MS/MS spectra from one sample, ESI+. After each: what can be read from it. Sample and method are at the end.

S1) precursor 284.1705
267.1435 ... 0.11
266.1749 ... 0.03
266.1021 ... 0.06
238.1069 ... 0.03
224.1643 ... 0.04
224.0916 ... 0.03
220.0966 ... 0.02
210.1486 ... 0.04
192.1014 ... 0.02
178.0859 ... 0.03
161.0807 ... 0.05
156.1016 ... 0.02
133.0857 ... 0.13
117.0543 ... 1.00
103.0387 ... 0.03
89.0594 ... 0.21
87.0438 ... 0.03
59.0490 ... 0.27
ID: Fragments: 117.0543 C5H9O3+, 89.0594 C4H9O2+, 59.0490 C3H7O+. C11H26NO7+; most likely C11H22O7 as [M+NH4]+. No structure assigned. Class: Carboxylic acids and derivatives. Confidence 0.99. Elutes at 3.2 min.
Candidates for C11H22O7 [M+NH4]+, with the chance of each: COC(=O)COCCOCCOCCOCCO (0.19); none of these (0.81)

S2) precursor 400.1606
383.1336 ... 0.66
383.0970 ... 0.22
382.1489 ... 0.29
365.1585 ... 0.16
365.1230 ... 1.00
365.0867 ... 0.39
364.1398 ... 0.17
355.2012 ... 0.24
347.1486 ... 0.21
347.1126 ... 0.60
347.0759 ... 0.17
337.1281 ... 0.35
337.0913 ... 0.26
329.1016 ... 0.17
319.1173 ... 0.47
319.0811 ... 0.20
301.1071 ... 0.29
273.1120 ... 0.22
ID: Main product ions: 383.1336 C18H23O9+, 365.1230 C18H21O8+, 347.1126 C18H19O7+, 319.1173 C17H19O6+. Composition C18H26NO9+; not identified further. Confidence 1.00. Elutes at 3.2 min.

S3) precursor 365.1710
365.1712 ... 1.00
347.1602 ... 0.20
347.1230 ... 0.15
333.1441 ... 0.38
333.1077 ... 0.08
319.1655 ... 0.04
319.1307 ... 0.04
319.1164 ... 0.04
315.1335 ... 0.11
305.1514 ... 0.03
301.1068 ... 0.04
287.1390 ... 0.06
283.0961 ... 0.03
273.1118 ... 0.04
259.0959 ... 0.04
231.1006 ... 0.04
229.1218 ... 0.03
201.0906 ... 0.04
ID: Main product ions: 347.1602 C18H23N2O5+, 333.1441 C17H21N2O5+, 315.1335 C17H19N2O4+. Composition C18H25N2O6+; not identified further. Confidence 0.97. Elutes at 3.2 min.

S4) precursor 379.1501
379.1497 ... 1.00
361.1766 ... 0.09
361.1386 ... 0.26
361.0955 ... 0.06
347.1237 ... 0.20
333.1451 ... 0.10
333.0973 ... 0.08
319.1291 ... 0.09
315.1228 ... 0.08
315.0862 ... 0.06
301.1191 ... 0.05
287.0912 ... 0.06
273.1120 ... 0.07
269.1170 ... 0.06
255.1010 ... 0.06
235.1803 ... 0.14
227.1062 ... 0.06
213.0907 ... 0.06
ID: Composition C18H23N2O7+; not identified further. Confidence 0.98. Elutes at 3.2 min.

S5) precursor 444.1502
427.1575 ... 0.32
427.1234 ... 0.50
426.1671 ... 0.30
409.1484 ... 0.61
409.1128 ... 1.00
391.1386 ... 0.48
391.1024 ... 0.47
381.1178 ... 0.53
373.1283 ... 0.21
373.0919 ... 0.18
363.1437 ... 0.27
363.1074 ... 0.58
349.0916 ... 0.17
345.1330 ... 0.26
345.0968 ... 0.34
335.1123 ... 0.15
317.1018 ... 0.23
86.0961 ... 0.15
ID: Main product ions: 427.1234 C19H23O11+, 409.1128 C19H21O10+, 381.1178 C18H21O9+, 363.1074 C18H19O8+. C19H26NO11+; most likely C19H22O11 as [M+NH4]+. No structure assigned. Confidence 0.98. Elutes at 3.2 min.
Candidates for C19H22O11 [M+NH4]+, with the chance of each: CC(C)(C)C1CC2OC(=O)C34OC5OC(=O)C(O)C51C23C(O)C1OC(=O)C(O)C14O (0.10); none of these (0.90)

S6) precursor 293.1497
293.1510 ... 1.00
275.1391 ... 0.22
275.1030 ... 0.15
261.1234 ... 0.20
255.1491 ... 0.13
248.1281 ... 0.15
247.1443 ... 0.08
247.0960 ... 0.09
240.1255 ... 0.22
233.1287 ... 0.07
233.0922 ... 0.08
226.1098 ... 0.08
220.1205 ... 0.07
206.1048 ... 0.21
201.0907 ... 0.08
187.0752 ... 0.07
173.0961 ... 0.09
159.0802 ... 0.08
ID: Not annotated. Elutes at 3.3 min.

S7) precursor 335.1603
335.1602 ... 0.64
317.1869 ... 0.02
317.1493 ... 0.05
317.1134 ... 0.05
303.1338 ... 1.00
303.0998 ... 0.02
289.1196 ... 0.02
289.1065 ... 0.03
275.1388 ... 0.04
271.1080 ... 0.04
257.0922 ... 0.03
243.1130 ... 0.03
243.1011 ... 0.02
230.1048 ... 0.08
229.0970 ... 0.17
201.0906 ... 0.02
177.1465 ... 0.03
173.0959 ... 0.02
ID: Peaks explained: 303.1338 C16H19N2O4+, 229.0970 C13H13N2O2+. Tentative composition C17H23N2O5+. Confidence 0.73. Elutes at 3.3 min.

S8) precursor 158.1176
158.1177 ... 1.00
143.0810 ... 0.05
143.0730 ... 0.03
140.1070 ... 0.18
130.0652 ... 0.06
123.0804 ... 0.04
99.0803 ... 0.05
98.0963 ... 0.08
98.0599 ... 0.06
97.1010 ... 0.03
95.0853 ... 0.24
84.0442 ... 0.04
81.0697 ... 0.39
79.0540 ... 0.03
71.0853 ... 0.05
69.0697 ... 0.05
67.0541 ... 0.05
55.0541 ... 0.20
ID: Fragments: 140.1070 C8H14NO+, 98.0963 C6H12N+, 98.0599 C5H8NO+, 95.0853 C7H11+, 81.0697 C6H9+, 55.0541 C4H7+. C8H16NO2+; most likely C8H15NO2 as [M+H]+. No structure assigned. Confidence 0.90. Elutes at 3.3 min.

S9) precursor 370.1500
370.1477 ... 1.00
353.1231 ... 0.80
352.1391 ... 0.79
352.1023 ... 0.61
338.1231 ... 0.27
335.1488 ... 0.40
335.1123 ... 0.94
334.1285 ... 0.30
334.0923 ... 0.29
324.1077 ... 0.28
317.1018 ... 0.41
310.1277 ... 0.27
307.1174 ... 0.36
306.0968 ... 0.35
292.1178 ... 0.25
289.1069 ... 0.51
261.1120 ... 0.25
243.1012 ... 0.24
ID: Peaks explained: 353.1231 C17H21O8+, 352.1391 C17H22NO7+, 335.1123 C17H19O7+. Tentative composition C17H24NO8+. Confidence 0.89. Elutes at 3.3 min.

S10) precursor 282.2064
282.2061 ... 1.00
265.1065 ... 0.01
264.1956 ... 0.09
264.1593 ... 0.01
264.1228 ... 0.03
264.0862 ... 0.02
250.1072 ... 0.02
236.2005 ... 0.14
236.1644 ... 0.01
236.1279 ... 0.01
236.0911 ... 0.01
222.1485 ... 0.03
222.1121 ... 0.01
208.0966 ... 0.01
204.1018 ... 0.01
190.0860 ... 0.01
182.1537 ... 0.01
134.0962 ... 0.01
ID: Main product ions: 264.1956 C16H26NO2+, 236.2005 C15H26NO+, 236.1644 C14H22NO2+, 222.1485 C13H20NO2+, 182.1537 C11H20NO+, 134.0962 C9H12N+. Composition C16H28NO3+; not identified further. Confidence 0.94. Elutes at 3.4 min.

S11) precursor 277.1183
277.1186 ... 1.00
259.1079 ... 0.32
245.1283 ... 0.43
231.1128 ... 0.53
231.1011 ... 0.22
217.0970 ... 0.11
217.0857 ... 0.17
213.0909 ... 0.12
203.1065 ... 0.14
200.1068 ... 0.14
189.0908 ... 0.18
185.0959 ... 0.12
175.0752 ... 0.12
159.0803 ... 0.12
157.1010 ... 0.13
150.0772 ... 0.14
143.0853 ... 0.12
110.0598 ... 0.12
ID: Peaks explained: 259.1079 C14H15N2O3+, 231.1128 C13H15N2O2+. Tentative composition C14H17N2O4+. Confidence 0.72. Elutes at 3.4 min.

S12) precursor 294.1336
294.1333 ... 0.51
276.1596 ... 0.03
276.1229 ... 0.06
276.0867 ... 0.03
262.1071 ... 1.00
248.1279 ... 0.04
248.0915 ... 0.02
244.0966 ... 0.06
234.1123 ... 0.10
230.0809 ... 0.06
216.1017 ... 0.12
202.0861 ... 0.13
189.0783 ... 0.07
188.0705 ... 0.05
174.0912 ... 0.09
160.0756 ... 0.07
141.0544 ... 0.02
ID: Main product ions: 262.1071 C14H16NO4+, 216.1017 C13H14NO2+, 202.0861 C12H12NO2+. Composition C15H20NO5+; not identified further. Confidence 1.00. Elutes at 3.4 min.

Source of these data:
Acquired on: Orbitrap Fusion Lumos
Preparation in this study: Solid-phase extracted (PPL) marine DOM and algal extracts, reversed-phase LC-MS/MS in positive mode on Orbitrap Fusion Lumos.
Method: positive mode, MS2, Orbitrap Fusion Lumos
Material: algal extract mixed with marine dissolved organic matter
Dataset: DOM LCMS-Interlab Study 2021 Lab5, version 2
